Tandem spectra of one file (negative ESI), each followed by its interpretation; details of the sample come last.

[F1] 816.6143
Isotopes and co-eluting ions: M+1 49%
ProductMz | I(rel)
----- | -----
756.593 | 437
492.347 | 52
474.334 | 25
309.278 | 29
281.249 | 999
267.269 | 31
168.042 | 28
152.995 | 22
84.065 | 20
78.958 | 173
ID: Likely formula C44H86NO7P ([M+HCOO]-, ion C45H87NO9P-). Retention 6.9 min. Collision energy 40.
Assigned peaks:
- 281.249: C18H33O2-
- 492.347: C25H51NO6P-
- 756.593: C43H83NO7P- (loss of C2H4O2)

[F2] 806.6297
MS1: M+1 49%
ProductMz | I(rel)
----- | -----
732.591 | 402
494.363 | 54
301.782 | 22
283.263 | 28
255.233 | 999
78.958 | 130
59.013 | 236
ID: Likely formula C42H86NO7P ([M+CH3COO]-, ion C44H89NO9P-). Class: Glycerophospholipids. Retention 6.9 min. Collision energy 40.
Assigned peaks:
- 255.233: C16H31O2-
- 732.591: C41H83NO7P- (loss of C3H6O2)

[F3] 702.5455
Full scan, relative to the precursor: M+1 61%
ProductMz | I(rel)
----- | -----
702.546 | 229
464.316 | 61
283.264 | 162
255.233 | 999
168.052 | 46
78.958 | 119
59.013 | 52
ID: Likely formula C39H78NO7P ([M-H]-, ion C39H77NO7P-). Class: Glycerophospholipids. Retention 7.0 min. Collision energy 40.
Assigned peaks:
- 59.013: C2H3O2-
- 255.233: C16H31O2-
- 283.264: C18H35O2-
- 702.546: precursor

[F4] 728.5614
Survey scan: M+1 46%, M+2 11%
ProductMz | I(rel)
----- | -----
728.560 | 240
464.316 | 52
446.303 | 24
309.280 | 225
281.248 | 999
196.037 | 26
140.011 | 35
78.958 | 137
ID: Lipid PE O-36:2 (C41H80NO7P, [M-H]-); chains and positions are not fixed. Retention 7.0 min. Collision energy 40.
Assigned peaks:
- 281.248: C18H33O2-
- 309.280: C20H37O2-
- 728.560: precursor

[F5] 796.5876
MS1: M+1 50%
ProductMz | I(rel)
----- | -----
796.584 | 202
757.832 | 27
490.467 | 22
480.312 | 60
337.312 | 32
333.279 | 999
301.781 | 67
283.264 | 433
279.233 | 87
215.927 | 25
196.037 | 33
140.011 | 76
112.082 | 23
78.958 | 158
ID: Level 3: PE 18:0_22:3 | C45H84NO8P | [M-H]-. Retention 7.1 min. Collision energy 40.
Assigned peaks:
- 140.011: C2H7NO4P-
- 279.233: C18H31O2-
- 283.264: C18H35O2-
- 333.279: C22H37O2-
- 796.584: precursor

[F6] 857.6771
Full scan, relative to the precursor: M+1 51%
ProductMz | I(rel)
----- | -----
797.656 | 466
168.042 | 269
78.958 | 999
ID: Fragments are those of a sphingomyelin. Mass fits SM 42:2;O2, C47H93N2O6P, as [M+HCOO]-. Sum composition; the individual chains are not resolved. Retention 7.1 min. Collision energy 40.
Assigned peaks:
- 168.042: C4H11NO4P-
- 797.656: C46H90N2O6P- (loss of C2H4O2)

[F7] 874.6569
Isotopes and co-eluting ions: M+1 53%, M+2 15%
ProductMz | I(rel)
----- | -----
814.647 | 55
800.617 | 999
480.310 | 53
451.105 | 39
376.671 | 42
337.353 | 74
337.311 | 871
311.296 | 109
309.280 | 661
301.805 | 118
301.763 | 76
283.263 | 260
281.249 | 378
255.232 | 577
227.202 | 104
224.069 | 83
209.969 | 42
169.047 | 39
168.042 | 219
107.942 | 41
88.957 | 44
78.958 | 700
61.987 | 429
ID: Fragments are those of a phosphatidylcholine. Mass fits PC 38:1, C46H90NO8P, as [M+CH3COO]-. Only the total of carbons and double bonds is known. Retention 7.2 min. Collision energy 40.
Assigned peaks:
- 168.042: C4H11NO4P-
- 224.069: C7H15NO5P-
- 227.202: C14H27O2-
- 255.232: C16H31O2-
- 281.249: C18H33O2-
- 309.280: C20H37O2-
- 311.296: C20H39O2-
- 337.311: C22H41O2-
- 480.310: C23H47NO7P-
- 800.617: C45H87NO8P- (loss of C3H6O2)

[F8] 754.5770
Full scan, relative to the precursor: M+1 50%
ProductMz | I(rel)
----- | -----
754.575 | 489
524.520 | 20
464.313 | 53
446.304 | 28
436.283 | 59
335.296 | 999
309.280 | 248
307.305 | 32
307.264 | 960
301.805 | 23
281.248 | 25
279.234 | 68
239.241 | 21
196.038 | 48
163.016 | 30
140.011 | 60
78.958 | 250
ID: Likely formula C43H82NO7P ([M-H]-, ion C43H81NO7P-). Class: Glycerophospholipids. Retention 7.2 min. Collision energy 40.
Assigned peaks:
- 140.011: C2H7NO4P-
- 196.038: C5H11NO5P-
- 307.264: C20H35O2-
- 309.280: C20H37O2-
- 335.296: C22H39O2-
- 436.283: C21H43NO6P-
- 464.313: C23H47NO6P-
- 754.575: precursor

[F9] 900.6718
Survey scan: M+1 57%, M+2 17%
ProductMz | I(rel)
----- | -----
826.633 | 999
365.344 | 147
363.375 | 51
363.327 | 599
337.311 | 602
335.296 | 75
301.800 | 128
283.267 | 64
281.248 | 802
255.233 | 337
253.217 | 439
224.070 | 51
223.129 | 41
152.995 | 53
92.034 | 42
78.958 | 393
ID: Lipid: PC 40:2 (C48H92NO8P, [M+CH3COO]-). Only the total of carbons and double bonds is known. Retention 7.2 min. Collision energy 40.
Assigned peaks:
- 152.995: C3H6O5P-
- 224.070: C7H15NO5P-
- 253.217: C16H29O2-
- 255.233: C16H31O2-
- 281.248: C18H33O2-
- 335.296: C22H39O2-
- 337.311: C22H41O2-
- 363.327: C24H43O2-
- 826.633: C47H89NO8P- (loss of C3H6O2)

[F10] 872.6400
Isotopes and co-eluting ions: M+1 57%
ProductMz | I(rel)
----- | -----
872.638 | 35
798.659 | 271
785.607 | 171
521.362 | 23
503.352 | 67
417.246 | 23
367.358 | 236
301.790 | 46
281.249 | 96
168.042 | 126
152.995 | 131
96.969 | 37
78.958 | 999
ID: phosphatidylserine; PS 18:1_24:0; C48H92NO10P; [M-H]-. Retention 7.3 min. Collision energy 40.
Assigned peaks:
- 152.995: C3H6O5P-
- 168.042: C4H11NO4P-
- 281.249: C18H33O2-
- 367.358: C24H47O2-
- 503.352: C27H52O6P-
- 785.607: C45H86O8P- (loss of C3H5NO2)
- 872.638: precursor

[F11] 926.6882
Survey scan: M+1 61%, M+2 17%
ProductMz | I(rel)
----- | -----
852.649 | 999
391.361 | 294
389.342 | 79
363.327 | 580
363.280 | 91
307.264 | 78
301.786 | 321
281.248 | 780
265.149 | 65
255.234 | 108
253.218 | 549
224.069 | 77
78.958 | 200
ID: phosphatidylcholine; PC 18:1_24:2; C50H94NO8P; [M+CH3COO]-. Retention 7.3 min. Collision energy 40.
Assigned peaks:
- 224.069: C7H15NO5P-
- 253.218: C16H29O2-
- 281.248: C18H33O2-
- 307.264: C20H35O2-
- 363.327: C24H43O2-
- 389.342: C26H45O2-
- 852.649: C49H91NO8P- (loss of C3H6O2)

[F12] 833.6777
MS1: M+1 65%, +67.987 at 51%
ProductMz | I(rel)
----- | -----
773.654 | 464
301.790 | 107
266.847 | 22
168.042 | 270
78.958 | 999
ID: sphingomyelin; SM 40:0;O2; C45H93N2O6P; [M+HCOO]-. Retention 7.4 min. Collision energy 40.
Assigned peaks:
- 168.042: C4H11NO4P-
- 773.654: C44H90N2O6P- (loss of C2H4O2)

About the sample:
Species: Homo sapiens
Mass spectrometer: Thermo Q Exactive HF hybrid Orbitrap
Preparation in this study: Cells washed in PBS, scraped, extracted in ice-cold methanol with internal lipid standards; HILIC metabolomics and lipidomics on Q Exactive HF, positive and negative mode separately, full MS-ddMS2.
Treatment: mock infection (DMEM only)
Time: 4 days
Strain: A549
Material: A549 cells
Data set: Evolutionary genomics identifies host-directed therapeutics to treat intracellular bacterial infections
